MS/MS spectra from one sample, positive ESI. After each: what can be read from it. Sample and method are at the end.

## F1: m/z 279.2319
    67.055; 69 = C5H7+
    69.070; 9 = C5H9+
    71.086; 7 = C5H11+
    81.070; 100 = C6H9+ (C12H22O2 lost)
    85.101; 33 = C6H13+ (C12H18O2 lost)
    93.070; 10 = C7H9+ (C11H22O2 lost)
    95.086; 92 = C7H11+ (C11H20O2 lost)
    105.070; 8 = C8H9+ (C10H22O2 lost)
    107.086; 10 = C8H11+ (C10H20O2 lost)
    109.101; 42 = C8H13+ (C10H18O2 lost)
    113.096; 25 = C7H13O+ (C11H18O lost)
    121.101; 11 = C9H13+ (C9H18O2 lost)
    123.117; 20 = C9H15+ (C9H16O2 lost)
    133.101; 10 = C10H13+ (C8H18O2 lost)
    135.117; 8 = C10H15+ (C8H16O2 lost)
    137.133; 17 = C10H17+ (C8H14O2 lost)
    147.117; 9 = C11H15+ (C7H16O2 lost)
    149.133; 17 = C11H17+ (C7H14O2 lost)
    153.127; 8 = C10H17O+ (C8H14O lost)
    173.133; 9
    261.222; 8 = C18H29O+ (H2O lost)
    279.233; 67 = C18H31O2+ precursor
Annotation: Ion formula C18H31O2+; adduct and structure open. Class: Fatty Acyls. Retention time: 4.5 min.

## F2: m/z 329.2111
    81.070; 11 = C6H9+
    85.065; 62 = C5H9O+
    95.086; 35 = C7H11+
    107.085; 12 = C8H11+
    119.085; 13 = C9H11+
    133.101; 32 = C10H13+ (C11H16O3 lost)
    145.101; 39 = C11H13+ (C10H16O3 lost)
    147.117; 28 = C11H15+ (C10H14O3 lost)
    157.101; 12 = C12H13+ (C9H16O3 lost)
    159.117; 24 = C12H15+ (C9H14O3 lost)
    171.117; 24 = C13H15+ (C8H14O3 lost)
    173.133; 11 = C13H17+ (C8H12O3 lost)
    189.091; 11 = C12H13O2+ (C9H16O lost)
    189.128; 22 = C13H17O+ (C8H12O2 lost)
    209.134; 19
    265.193; 39
    269.190; 41 = C19H25O+ (C2H4O2 lost)
    283.174; 11
    283.204; 70
    287.201; 11 = C19H27O2+ (C2H2O lost)
    311.200; 89 = C21H27O2+ (H2O lost)
    329.213; 100 = C21H29O3+ precursor
Annotation: Ion formula C21H29O3+; adduct and structure open. Retention time: 4.3 min.

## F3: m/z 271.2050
    148.076; 4
    185.133; 100 = C14H17+ (C5H10O lost)
    225.165; 4 = C17H21+ (C2H6O lost)
    253.195; 6 = C19H25+ (H2O lost)
    271.206; 75 = C19H27O+ precursor
Annotation: Ion formula C19H27O+; adduct and structure open. Retention time: 4.4 min.

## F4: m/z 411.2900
    81.070; 17 = C6H9+
    93.070; 15 = C7H9+
    95.086; 32 = C7H11+
    105.070; 12 = C8H9+
    107.086; 16 = C8H11+
    109.101; 12 = C8H13+
    119.086; 12 = C9H11+
    121.101; 17 = C9H13+
    133.101; 12 = C10H13+
    145.101; 18 = C11H13+
    147.117; 16 = C11H15+
    157.102; 16 = C12H13+
    159.117; 26 = C12H15+
    169.102; 13 = C13H13+
    171.117; 14 = C13H15+
    197.134; 22
    211.149; 15 = C16H19+
    251.180; 11 = C19H23+ (C8H16O3 lost)
    253.195; 15 = C19H25+ (C8H14O3 lost)
    356.266; 23
    393.279; 17 = C27H37O2+ (H2O lost)
    411.289; 100 = C27H39O3+ precursor
Annotation: Ion formula C27H39O3+; adduct and structure open. Retention time: 4.5 min.

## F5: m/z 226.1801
    55.055; 15 = C4H7+ (C9H17NO2 lost)
    67.055; 15 = C5H7+ (C8H17NO2 lost)
    69.070; 14 = C5H9+ (C8H15NO2 lost)
    71.050; 13 = C4H7O+ (C9H17NO lost)
    81.070; 33 = C6H9+ (C7H15NO2 lost)
    83.086; 28 = C6H11+ (C7H13NO2 lost)
    84.960; 12
    90.977; 22
    93.070; 18 = C7H9+ (C6H15NO2 lost)
    95.086; 25 = C7H11+ (C6H13NO2 lost)
    97.065; 13 = C6H9O+ (C7H15NO lost)
    97.101; 20 = C7H13+ (C6H11NO2 lost)
    107.086; 20 = C8H11+ (C5H13NO2 lost)
    109.102; 8 = C8H13+ (C5H11NO2 lost)
    121.101; 18 = C9H13+ (C4H11NO2 lost)
    163.148; 24 = C12H19+ (CH5NO2 lost)
    173.133; 7
    180.175; 91 = C12H22N+ (CH2O2 lost)
    181.159; 8 = C12H21O+ (CH3NO lost)
    198.185; 7
    208.170; 17
    226.181; 100 = C13H24NO2+ precursor
Annotation: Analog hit: FA 13:1;O2 | [M+H-H2O]+ | delta -0.9840 | +HN -O. Ion formula C13H24NO2+. Suggests O replaced by NH (such as acid to amide). The link is tentative. Retention time: 4.3 min.

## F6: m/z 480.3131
    75.027; 100 = C3H7S+
    83.085; 7 = C6H11+
    92.053; 42 = C3H10NS+
    93.070; 7 = C7H9+
    95.086; 10 = C7H11+
    107.086; 11 = C8H11+
    119.085; 8 = C9H11+
    121.101; 11 = C9H13+
    145.101; 11 = C11H13+
    147.117; 11 = C11H15+
    197.133; 12 = C15H17+
    199.148; 10 = C15H19+
    209.131; 9
    213.164; 10 = C16H21+
    227.144; 8 = C16H19O+
    231.176; 10
    245.154; 10 = C16H21O2+
    353.248; 38 = C24H33O2+ (C3H13NO2S lost)
    371.259; 9 = C24H35O3+ (C3H11NOS lost)
    409.981; 7
    414.185; 8
    480.315; 79 = C27H46NO4S+ precursor
Annotation: Ion C27H46NO4S+, likely [M+H]+ of C27H45NO4S; structure open. Retention time: 4.4 min.
Structure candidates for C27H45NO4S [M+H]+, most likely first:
- CSCCNC(=O)CCC(C)C1CCC2C3C(O)CC4CC(O)CCC4(C)C3CC(=O)C12C (in silico) (0.16)
- none of these (0.84)

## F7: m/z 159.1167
    67.055; 2 = C5H7+ (C7H8 lost)
    79.054; 1 = C6H7+ (C6H8 lost)
    81.070; 1 = C6H9+ (C6H6 lost)
    91.054; 2 = C7H7+ (C5H8 lost)
    93.070; 1 = C7H9+ (C5H6 lost)
    105.070; 6 = C8H9+ (C4H6 lost)
    115.054; 1 = C9H7+ (C3H8 lost)
    117.070; 10 = C9H9+ (C3H6 lost)
    119.086; 3 = C9H11+ (C3H4 lost)
    129.070; 3 = C10H9+ (C2H6 lost)
    130.078; 2
    131.086; 18 = C10H11+ (C2H4 lost)
    132.089; 1
    143.086; 1 = C11H11+ (CH4 lost)
    144.094; 11 = C11H12+•
    157.101; 2
    159.117; 100 = C12H15+ precursor
Annotation: Ion formula C12H15+; adduct and structure open. Retention time: 4.5 min.

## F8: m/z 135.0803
    55.018; 1 = C3H3O+ (C6H8 lost)
    67.055; 2 = C5H7+ (C4H4O lost)
    79.054; 15 = C6H7+ (C3H4O lost)
    91.054; 16 = C7H7+ (C2H4O lost)
    93.070; 13 = C7H9+ (C2H2O lost)
    105.070; 7 = C8H9+ (CH2O lost)
    107.049; 2 = C7H7O+ (C2H4 lost)
    107.086; 28 = C8H11+ (CO lost)
    115.054; 2
    117.070; 1 = C9H9+ (H2O lost)
    135.081; 100 = C9H11O+ precursor
Annotation: Ion formula C9H11O+; adduct and structure open. Retention time: 4.3 min.

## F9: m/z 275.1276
    69.070; 2 = C5H9+
    81.070; 2 = C6H9+ (C10H10O4 lost)
    95.049; 2 = C6H7O+ (C10H12O3 lost)
    95.086; 3 = C7H11+ (C9H8O4 lost)
    97.065; 1 = C6H9O+ (C10H10O3 lost)
    105.070; 4 = C8H9+ (C8H10O4 lost)
    121.101; 2 = C9H13+ (C7H6O4 lost)
    131.086; 1 = C10H11+ (C6H8O4 lost)
    133.065; 16 = C9H9O+ (C7H10O3 lost)
    149.060; 3 = C9H9O2+ (C7H10O2 lost)
    151.076; 12 = C9H11O2+ (C7H8O2 lost)
    159.117; 2 = C12H15+ (C4H4O4 lost)
    161.060; 5 = C10H9O2+ (C6H10O2 lost)
    162.068; 8 = C10H10O2+•
    173.132; 1 = C13H17+ (C3H2O4 lost)
    179.070; 11 = C10H11O3+ (C6H8O lost)
    187.112; 1 = C13H15O+ (C3H4O3 lost)
    201.127; 2 = C14H17O+ (C2H2O3 lost)
    229.124; 1
    229.194; 1
    257.118; 5 = C16H17O3+ (H2O lost)
    275.128; 100 = C16H19O4+ precursor
Annotation: Ion formula C16H19O4+; adduct and structure open. Retention time: 4.4 min.

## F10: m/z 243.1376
    81.070; 5 = C6H9+ (C10H10O2 lost)
    135.081; 5 = C9H11O+ (C7H8O lost)
    145.101; 3 = C11H13+ (C5H6O2 lost)
    147.080; 3 = C10H11O+ (C6H8O lost)
    155.085; 5 = C12H11+ (C4H8O2 lost)
    159.081; 7 = C11H11O+ (C5H8O lost)
    159.117; 3 = C12H15+ (C4H4O2 lost)
    163.076; 13 = C10H11O2+ (C6H8 lost)
    173.096; 10 = C12H13O+ (C4H6O lost)
    173.132; 4 = C13H17+ (C3H2O2 lost)
    174.104; 4
    183.117; 10 = C14H15+ (C2H4O2 lost)
    186.104; 9 = C13H14O+•
    187.112; 9 = C13H15O+ (C3H4O lost)
    197.132; 10 = C15H17+ (CH2O2 lost)
    199.112; 55 = C14H15O+ (C2H4O lost)
    200.116; 4
    201.127; 9 = C14H17O+ (C2H2O lost)
    210.104; 4
    215.143; 39 = C15H19O+ (CO lost)
    225.127; 17 = C16H17O+ (H2O lost)
    243.138; 100 = C16H19O2+ precursor
Annotation: Ion formula C16H19O2+; adduct and structure open. Retention time: 4.3 min.

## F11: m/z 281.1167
    107.049; 6 = C7H7O+ (C11H10O2 lost)
    133.065; 100 = C9H9O+ (C9H8O2 lost)
    149.060; 9 = C9H9O2+ (C9H8O lost)
    245.096; 7 = C18H13O+ (2 H2O lost)
    263.107; 16 = C18H15O2+ (H2O lost)
    281.117; 21 = C18H17O3+ precursor
Annotation: Ion formula C18H17O3+; adduct and structure open. Class: Furanoid lignans. Retention time: 4.3 min.
Structure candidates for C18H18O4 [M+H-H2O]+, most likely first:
- Enterolactone, O=C1OCC(Cc2cccc(O)c2)C1Cc1cccc(O)c1 (0.30)
- none of these (0.70)

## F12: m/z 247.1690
    81.070; 12 = C6H9+ (C10H14O2 lost)
    91.055; 8 = C7H7+ (C9H16O2 lost)
    93.070; 10 = C7H9+ (C9H14O2 lost)
    99.044; 8 = C5H7O2+ (C11H16 lost)
    105.070; 19 = C8H9+ (C8H14O2 lost)
    107.086; 10 = C8H11+ (C8H12O2 lost)
    119.086; 33 = C9H11+ (C7H12O2 lost)
    121.102; 7 = C9H13+ (C7H10O2 lost)
    124.088; 31
    131.086; 21 = C10H11+ (C6H12O2 lost)
    133.102; 22 = C10H13+ (C6H10O2 lost)
    145.102; 22 = C11H13+ (C5H10O2 lost)
    159.118; 18 = C12H15+ (C4H8O2 lost)
    169.102; 9 = C13H13+ (C3H10O2 lost)
    173.097; 9 = C12H13O+ (C4H10O lost)
    185.133; 7 = C14H17+ (C2H6O2 lost)
    187.113; 9
    187.148; 42 = C14H19+ (C2H4O2 lost)
    201.165; 10 = C15H21+ (CH2O2 lost)
    211.148; 35 = C16H19+ (2 H2O lost)
    229.158; 20 = C16H21O+ (H2O lost)
    247.170; 100 = C16H23O2+ precursor
Annotation: Ion formula C16H23O2+; adduct and structure open. Retention time: 4.4 min.

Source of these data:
Species: Rattus norvegicus
Mass spectrometer: Q Exactive
Preparation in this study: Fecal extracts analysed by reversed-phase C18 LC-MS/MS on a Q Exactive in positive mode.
Setting: normal light-dark cycle
Material: feces
Treatment: prebiotic diet
Data set: ONR Primary - Rat - fecal
